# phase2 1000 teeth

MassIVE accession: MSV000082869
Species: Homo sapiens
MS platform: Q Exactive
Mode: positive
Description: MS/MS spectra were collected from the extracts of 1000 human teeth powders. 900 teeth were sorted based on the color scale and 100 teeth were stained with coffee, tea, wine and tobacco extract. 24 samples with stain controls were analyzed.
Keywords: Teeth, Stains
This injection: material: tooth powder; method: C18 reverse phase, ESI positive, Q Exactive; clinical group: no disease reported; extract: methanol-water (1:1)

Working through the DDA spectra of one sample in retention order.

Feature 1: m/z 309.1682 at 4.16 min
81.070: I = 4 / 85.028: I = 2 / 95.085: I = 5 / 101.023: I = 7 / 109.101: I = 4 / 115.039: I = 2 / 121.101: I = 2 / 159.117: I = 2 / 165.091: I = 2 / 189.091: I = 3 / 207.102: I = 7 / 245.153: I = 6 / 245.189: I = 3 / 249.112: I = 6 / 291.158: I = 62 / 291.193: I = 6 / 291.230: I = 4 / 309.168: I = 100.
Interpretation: Likely formula C17H24O5 ([M+H]+, ion C17H25O5+).
Peaks: 81.070 C6H9+; 95.085 C7H11+; 101.023 C4H5O3+; 109.101 C8H13+; 189.091 C12H13O2+; 245.153 C16H21O2+ (CH2O2 + H2O lost); 249.112 C14H17O4+ (C3H8O lost); 291.158 C17H23O4+ (H2O lost); 309.168 precursor

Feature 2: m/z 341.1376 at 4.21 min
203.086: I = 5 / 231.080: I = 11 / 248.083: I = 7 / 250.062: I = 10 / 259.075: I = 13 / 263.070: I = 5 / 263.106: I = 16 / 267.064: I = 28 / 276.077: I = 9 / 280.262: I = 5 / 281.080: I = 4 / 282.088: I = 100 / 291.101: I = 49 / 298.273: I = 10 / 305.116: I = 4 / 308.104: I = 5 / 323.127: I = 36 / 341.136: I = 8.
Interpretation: Ion formula C20H21O5+; adduct and structure open.
Peaks: 203.086 C16H11+; 231.080 C17H11O+; 259.075 C18H11O2+ (C2H10O3 lost); 263.070 C17H11O3+ (C3H10O2 lost); 263.106 C18H15O2+ (C2H6O3 lost); 267.064 C16H11O4+ (C4H10O lost); 282.088 C17H14O4+•; 291.101 C19H15O3+ (CH6O2 lost); 323.127 C20H19O4+ (H2O lost); 341.136 precursor

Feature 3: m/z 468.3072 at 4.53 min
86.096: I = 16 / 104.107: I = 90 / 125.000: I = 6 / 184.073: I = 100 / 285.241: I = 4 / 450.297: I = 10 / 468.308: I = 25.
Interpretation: Level 3: LPC 14:0 | C22H46NO7P | [M+H]+.
Peaks: 86.096 C5H12N+; 104.107 C5H14NO+; 125.000 C2H6O4P+; 184.073 C5H15NO4P+; 450.297 C22H45NO6P+ (H2O lost); 468.308 precursor

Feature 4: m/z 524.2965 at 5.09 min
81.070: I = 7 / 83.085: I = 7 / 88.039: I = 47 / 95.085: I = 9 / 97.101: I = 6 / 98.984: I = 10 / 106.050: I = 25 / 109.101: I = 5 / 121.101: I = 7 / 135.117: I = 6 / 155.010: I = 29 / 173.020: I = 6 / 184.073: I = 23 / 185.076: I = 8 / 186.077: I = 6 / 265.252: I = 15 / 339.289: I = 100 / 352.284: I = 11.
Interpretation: [M+H]+ of C24H46NO9P. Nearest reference: LPS 18:1; the fit is partial. The chain is known only by its carbons and double bonds.
Peaks: 81.070 C6H9+; 88.039 C3H6NO2+; 98.984 H4O4P+; 106.050 C3H8NO3+; 109.101 C8H13+; 121.101 C9H13+; 155.010 C3H8O5P+; 173.020 C3H10O6P+; 265.252 C18H33O+; 339.289 C21H39O3+; 352.284 C21H38NO3+

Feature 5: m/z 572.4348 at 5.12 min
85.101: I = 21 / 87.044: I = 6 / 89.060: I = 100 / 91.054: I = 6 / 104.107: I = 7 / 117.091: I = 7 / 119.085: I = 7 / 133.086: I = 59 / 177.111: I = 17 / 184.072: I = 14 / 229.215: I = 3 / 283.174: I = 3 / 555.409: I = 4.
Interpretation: Ion formula C28H62NO10+; adduct and structure open.
Peaks: 85.101 C6H13+; 87.044 C4H7O2+; 89.060 C4H9O2+; 91.054 C7H7+; 117.091 C6H13O2+; 119.085 C9H11+; 133.086 C6H13O3+; 177.111 C8H17O4+; 184.072 C9H12O4+•

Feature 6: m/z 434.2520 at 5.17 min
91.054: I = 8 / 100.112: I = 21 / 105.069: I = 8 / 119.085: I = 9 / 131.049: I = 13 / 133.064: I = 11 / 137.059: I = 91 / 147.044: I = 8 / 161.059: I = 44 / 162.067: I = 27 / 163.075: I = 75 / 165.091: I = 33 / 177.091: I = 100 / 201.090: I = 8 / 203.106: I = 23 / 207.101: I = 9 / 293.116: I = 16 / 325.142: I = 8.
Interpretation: Ion formula C24H36NO6+; adduct and structure open.
Peaks: 91.054 C7H7+; 105.069 C8H9+; 119.085 C9H11+; 131.049 C9H7O+; 133.064 C9H9O+; 137.059 C8H9O2+; 147.044 C9H7O2+; 161.059 C10H9O2+; 162.067 C10H10O2+•; 163.075 C10H11O2+; 165.091 C10H13O2+; 177.091 C11H13O2+; 201.090 C13H13O2+; 203.106 C13H15O2+; 207.101 C12H15O3+

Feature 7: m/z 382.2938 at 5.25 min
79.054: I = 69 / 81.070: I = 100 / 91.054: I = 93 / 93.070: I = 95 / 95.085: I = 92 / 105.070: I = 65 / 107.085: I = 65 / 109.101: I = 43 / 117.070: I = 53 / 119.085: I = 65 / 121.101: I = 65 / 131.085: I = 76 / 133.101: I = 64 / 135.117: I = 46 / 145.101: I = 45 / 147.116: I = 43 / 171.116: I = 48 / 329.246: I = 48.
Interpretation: Ion formula C22H40NO4+; adduct and structure open.
Peaks: 79.054 C6H7+; 81.070 C6H9+; 91.054 C7H7+; 93.070 C7H9+; 95.085 C7H11+; 105.070 C8H9+; 107.085 C8H11+; 109.101 C8H13+; 117.070 C9H9+; 119.085 C9H11+; 121.101 C9H13+; 131.085 C10H11+; 133.101 C10H13+; 135.117 C10H15+; 145.101 C11H13+; 147.116 C11H15+; 171.116 C13H15+; 329.246 C22H33O2+ (2 H2O + NH3 lost)

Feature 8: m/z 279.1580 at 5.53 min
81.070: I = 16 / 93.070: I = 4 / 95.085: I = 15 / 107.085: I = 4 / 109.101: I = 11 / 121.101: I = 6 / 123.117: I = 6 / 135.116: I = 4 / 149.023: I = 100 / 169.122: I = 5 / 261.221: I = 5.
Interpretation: Tentative: Dibutyl phthalate (C16H22O4, [M+H]+), CCCCOC(=O)c1ccccc1C(=O)OCCCC, or a close isomer.
Peaks: 81.070 C6H9+; 93.070 C7H9+; 95.085 C7H11+; 109.101 C8H13+; 121.101 C9H13+; 123.117 C9H15+; 135.116 C10H15+; 149.023 C8H5O3+

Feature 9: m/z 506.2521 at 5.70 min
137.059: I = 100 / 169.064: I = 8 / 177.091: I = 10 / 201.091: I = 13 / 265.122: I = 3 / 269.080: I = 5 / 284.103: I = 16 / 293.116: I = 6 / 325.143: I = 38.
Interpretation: Likely formula C30H32O6 ([M+NH4]+, ion C30H36NO6+).
Possible structures for C30H32O6 [M+NH4]+ (probability): C=CCc1ccc(OCC2c3cc(CC=C)cc(OC)c3OC2c2ccc(O)c(OC)c2)c(OC)c1: 0.15; none of these: 0.85
Peaks: 137.059 C8H9O2+; 169.064 C12H9O+; 177.091 C11H13O2+; 201.091 C13H13O2+; 269.080 C16H13O4+; 284.103 C17H16O4+•; 293.116 C19H17O3+; 325.143 C20H21O4+

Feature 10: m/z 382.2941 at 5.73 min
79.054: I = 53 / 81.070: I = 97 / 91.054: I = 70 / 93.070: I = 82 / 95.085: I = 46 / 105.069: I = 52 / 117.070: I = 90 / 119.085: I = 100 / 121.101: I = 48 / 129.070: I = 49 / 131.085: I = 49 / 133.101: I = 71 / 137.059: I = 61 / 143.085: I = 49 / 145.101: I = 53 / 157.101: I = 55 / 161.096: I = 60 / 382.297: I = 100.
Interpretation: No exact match. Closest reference: 7-hydroxy-1,4a-dimethyl-9-oxo-7-propan-2-yl-2,3,4,4b,5,6,10,10a-octahydrophenanthrene-1-carboxylic acid, CC(C)C1(O)C=C2C(=O)CC3C(C)(C(=O)O)CCCC3(C)C2CC1 ([M+NH4]+ 352.2482), shifted by +30.0470 (+C2H6). So [M+NH4]+ of C22H36O4. Treat the relationship as a lead only.
Peaks: 79.054 C6H7+; 81.070 C6H9+; 91.054 C7H7+; 93.070 C7H9+; 95.085 C7H11+; 105.069 C8H9+; 117.070 C9H9+; 119.085 C9H11+; 121.101 C9H13+; 129.070 C10H9+; 131.085 C10H11+; 133.101 C10H13+; 143.085 C11H11+; 145.101 C11H13+; 157.101 C12H13+; 382.297 precursor

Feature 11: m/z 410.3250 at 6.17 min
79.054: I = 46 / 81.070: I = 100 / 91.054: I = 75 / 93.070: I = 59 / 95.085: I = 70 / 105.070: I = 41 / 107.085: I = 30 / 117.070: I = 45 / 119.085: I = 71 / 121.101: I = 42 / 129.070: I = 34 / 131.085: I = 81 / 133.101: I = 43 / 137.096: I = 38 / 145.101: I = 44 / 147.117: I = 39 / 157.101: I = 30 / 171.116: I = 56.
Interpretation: Ion formula C24H44NO4+; adduct and structure open.
Peaks: 79.054 C6H7+; 81.070 C6H9+; 91.054 C7H7+; 93.070 C7H9+; 95.085 C7H11+; 105.070 C8H9+; 107.085 C8H11+; 117.070 C9H9+; 119.085 C9H11+; 121.101 C9H13+; 129.070 C10H9+; 131.085 C10H11+; 133.101 C10H13+; 137.096 C9H13O+; 145.101 C11H13+; 147.117 C11H15+; 157.101 C12H13+; 171.116 C13H15+

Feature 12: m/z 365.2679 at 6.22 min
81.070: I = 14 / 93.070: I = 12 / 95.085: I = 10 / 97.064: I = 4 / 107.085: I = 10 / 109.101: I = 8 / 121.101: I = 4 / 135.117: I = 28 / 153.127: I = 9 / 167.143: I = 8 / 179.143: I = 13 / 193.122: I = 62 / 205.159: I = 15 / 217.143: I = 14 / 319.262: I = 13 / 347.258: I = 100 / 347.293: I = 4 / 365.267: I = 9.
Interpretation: Ion formula C22H37O4+; adduct and structure open.
Peaks: 81.070 C6H9+; 93.070 C7H9+; 95.085 C7H11+; 107.085 C8H11+; 109.101 C8H13+; 135.117 C10H15+; 153.127 C10H17O+; 167.143 C11H19O+; 179.143 C12H19O+; 193.122 C12H17O2+; 205.159 C14H21O+; 217.143 C11H21O4+; 319.262 C21H35O2+ (CH2O2 lost); 347.258 C22H35O3+ (H2O lost); 365.267 precursor

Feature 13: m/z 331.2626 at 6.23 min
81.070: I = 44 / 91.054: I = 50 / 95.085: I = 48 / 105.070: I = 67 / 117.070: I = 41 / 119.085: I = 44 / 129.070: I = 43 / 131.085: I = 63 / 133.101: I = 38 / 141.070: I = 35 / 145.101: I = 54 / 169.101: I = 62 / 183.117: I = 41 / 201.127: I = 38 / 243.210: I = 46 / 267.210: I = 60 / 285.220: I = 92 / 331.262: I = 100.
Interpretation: Ion formula C22H35O2+; adduct and structure open.
Peaks: 81.070 C6H9+; 91.054 C7H7+; 95.085 C7H11+; 105.070 C8H9+; 117.070 C9H9+; 119.085 C9H11+; 129.070 C10H9+; 131.085 C10H11+; 133.101 C10H13+; 141.070 C11H9+; 145.101 C11H13+; 169.101 C13H13+; 201.127 C14H17O+; 243.210 C18H27+ (C4H8O2 lost); 267.210 C20H27+ (C2H8O2 lost); 285.220 C20H29O+ (C2H6O lost); 331.262 precursor

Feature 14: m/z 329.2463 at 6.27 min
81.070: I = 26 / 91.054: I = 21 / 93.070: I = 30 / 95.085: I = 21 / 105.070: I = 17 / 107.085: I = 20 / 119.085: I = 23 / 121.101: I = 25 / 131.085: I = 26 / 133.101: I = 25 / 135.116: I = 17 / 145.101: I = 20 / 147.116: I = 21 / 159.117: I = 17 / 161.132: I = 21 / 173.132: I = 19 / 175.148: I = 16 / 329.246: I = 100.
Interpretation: Ion formula C22H33O2+; adduct and structure open.
Peaks: 81.070 C6H9+; 91.054 C7H7+; 93.070 C7H9+; 95.085 C7H11+; 105.070 C8H9+; 107.085 C8H11+; 119.085 C9H11+; 121.101 C9H13+; 131.085 C10H11+; 133.101 C10H13+; 135.116 C10H15+; 145.101 C11H13+; 147.116 C11H15+; 159.117 C12H15+; 161.132 C12H17+; 173.132 C13H17+; 175.148 C13H19+; 329.246 precursor

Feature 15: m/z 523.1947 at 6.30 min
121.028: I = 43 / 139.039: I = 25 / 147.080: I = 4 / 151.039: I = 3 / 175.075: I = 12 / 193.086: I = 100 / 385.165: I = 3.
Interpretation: Ion formula probably C29H31O9+. This ion alone may not settle the call.
Peaks: 121.028 C7H5O2+; 139.039 C7H7O3+; 175.075 C11H11O2+; 193.086 C11H13O3+

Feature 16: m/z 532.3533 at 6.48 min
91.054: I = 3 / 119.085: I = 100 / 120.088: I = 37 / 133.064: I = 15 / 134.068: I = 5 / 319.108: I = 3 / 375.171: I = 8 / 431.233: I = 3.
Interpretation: Unknown.

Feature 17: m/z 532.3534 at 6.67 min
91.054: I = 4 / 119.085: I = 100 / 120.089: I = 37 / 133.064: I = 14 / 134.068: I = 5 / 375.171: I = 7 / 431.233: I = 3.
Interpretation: No confident match or formula.

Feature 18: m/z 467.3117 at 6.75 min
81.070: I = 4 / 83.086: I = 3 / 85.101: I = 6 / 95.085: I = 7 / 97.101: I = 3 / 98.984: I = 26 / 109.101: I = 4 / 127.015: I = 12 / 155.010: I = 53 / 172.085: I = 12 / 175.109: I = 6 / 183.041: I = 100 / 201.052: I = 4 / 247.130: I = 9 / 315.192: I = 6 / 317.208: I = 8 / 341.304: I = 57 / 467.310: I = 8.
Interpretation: Likely formula C23H47O7P ([M+H]+, ion C23H48O7P+). Likely class: Glycerophospholipids.
Possible structures for C23H47O7P [M+H]+ (probability): CCCCCCCCCCCCCCCCCC(=O)OCC(O)COP(=O)(O)OCC (in silico): 0.20; none of these: 0.80
Peaks: 85.101 C6H13+; 95.085 C7H11+; 98.984 H4O4P+; 127.015 C2H8O4P+; 155.010 C3H8O5P+; 183.041 C5H12O5P+; 201.052 C5H14O6P+; 315.192 C13H32O6P+; 341.304 C21H41O3+; 467.310 precursor

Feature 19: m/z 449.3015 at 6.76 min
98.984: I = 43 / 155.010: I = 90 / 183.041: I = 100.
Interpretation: Ion formula C23H46O6P+; adduct and structure open. This ion alone may not settle the call.
Peaks: 98.984 H4O4P+; 155.010 C3H8O5P+; 183.041 C5H12O5P+

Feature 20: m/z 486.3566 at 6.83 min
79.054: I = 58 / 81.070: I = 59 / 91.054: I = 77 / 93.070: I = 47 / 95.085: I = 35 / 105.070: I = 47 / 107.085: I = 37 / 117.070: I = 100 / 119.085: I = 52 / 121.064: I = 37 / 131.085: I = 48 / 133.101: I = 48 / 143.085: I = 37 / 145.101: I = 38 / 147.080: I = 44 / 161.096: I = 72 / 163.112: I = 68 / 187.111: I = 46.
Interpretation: Ion formula probably C30H48NO4+.
Peaks: 79.054 C6H7+; 81.070 C6H9+; 91.054 C7H7+; 93.070 C7H9+; 95.085 C7H11+; 105.070 C8H9+; 107.085 C8H11+; 117.070 C9H9+; 119.085 C9H11+; 121.064 C8H9O+; 131.085 C10H11+; 133.101 C10H13+; 143.085 C11H11+; 145.101 C11H13+; 147.080 C10H11O+; 161.096 C11H13O+; 163.112 C11H15O+; 187.111 C13H15O+

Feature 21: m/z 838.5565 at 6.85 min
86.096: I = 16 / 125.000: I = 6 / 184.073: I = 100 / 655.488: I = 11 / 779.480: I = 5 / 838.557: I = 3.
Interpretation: Ion formula C46H81NO10P+; adduct and structure open.
Peaks: 86.096 C5H12N+; 125.000 C2H6O4P+; 184.073 C5H15NO4P+; 655.488 C34H72O9P+; 838.557 precursor

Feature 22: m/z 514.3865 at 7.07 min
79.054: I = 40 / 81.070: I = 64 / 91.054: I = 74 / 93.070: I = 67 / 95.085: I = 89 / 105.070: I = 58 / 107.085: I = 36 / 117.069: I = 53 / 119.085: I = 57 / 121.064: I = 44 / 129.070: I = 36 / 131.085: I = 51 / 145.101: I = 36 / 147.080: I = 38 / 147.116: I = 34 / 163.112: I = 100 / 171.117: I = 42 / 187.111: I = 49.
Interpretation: Ion formula C32H52NO4+; adduct and structure open.
Peaks: 79.054 C6H7+; 81.070 C6H9+; 91.054 C7H7+; 93.070 C7H9+; 95.085 C7H11+; 105.070 C8H9+; 107.085 C8H11+; 117.069 C9H9+; 119.085 C9H11+; 121.064 C8H9O+; 129.070 C10H9+; 131.085 C10H11+; 145.101 C11H13+; 147.080 C10H11O+; 147.116 C11H15+; 163.112 C11H15O+; 171.117 C13H15+; 187.111 C13H15O+

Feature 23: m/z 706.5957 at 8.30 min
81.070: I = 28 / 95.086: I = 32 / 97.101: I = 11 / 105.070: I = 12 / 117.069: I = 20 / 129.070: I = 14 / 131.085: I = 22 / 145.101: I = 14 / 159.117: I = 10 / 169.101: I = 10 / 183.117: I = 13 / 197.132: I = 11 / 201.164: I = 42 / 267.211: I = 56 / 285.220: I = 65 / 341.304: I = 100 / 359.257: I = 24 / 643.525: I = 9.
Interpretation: Ion formula probably C43H80NO6+.
Peaks: 81.070 C6H9+; 95.086 C7H11+; 97.101 C7H13+; 105.070 C8H9+; 117.069 C9H9+; 129.070 C10H9+; 131.085 C10H11+; 145.101 C11H13+; 159.117 C12H15+; 169.101 C13H13+; 183.117 C14H15+; 197.132 C15H17+; 201.164 C15H21+; 267.211 C20H27+; 285.220 C20H29O+; 341.304 C21H41O3+; 359.257 C23H35O3+

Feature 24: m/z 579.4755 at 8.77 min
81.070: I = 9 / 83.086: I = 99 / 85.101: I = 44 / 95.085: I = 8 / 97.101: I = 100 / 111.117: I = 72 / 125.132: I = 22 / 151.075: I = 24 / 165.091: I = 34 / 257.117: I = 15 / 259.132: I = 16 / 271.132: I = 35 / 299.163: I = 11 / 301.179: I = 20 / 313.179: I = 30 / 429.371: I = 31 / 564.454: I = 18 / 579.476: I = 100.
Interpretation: Precursor ion composition C39H63O3+; no structure assigned.
Peaks: 81.070 C6H9+; 83.086 C6H11+; 85.101 C6H13+; 95.085 C7H11+; 97.101 C7H13+; 111.117 C8H15+; 125.132 C9H17+; 151.075 C9H11O2+; 165.091 C10H13O2+; 257.117 C16H17O3+; 259.132 C16H19O3+; 271.132 C17H19O3+; 299.163 C19H23O3+; 301.179 C19H25O3+; 313.179 C20H25O3+; 429.371 C29H49O2+; 564.454 C38H60O3+•; 579.476 precursor

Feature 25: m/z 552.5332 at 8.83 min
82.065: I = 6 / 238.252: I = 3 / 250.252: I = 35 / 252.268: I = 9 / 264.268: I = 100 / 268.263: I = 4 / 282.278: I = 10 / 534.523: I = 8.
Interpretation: Fragments are those of a ceramide. Mass fits Cer 35:1;O2, C35H69NO3, as [M+H]+. Sum composition; the individual chains are not resolved.
Peaks: 82.065 C5H8N+; 250.252 C17H32N+; 252.268 C17H34N+; 264.268 C18H34N+; 268.263 C17H34NO+; 282.278 C18H36NO+; 534.523 C35H68NO2+ (H2O lost)

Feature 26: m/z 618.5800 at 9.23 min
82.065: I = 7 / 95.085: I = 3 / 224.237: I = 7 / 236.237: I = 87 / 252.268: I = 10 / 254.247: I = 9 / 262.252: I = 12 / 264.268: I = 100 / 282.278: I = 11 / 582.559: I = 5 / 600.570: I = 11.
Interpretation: Level 3: Cer 40:3;O2 | C40H75NO3 | [M+H]+. Sum composition; the individual chains are not resolved.
Peaks: 82.065 C5H8N+; 224.237 C15H30N+; 236.237 C16H30N+; 252.268 C17H34N+; 254.247 C16H32NO+; 262.252 C18H32N+; 264.268 C18H34N+; 282.278 C18H36NO+; 582.559 C40H72NO+ (2 H2O lost); 600.570 C40H74NO2+ (H2O lost)
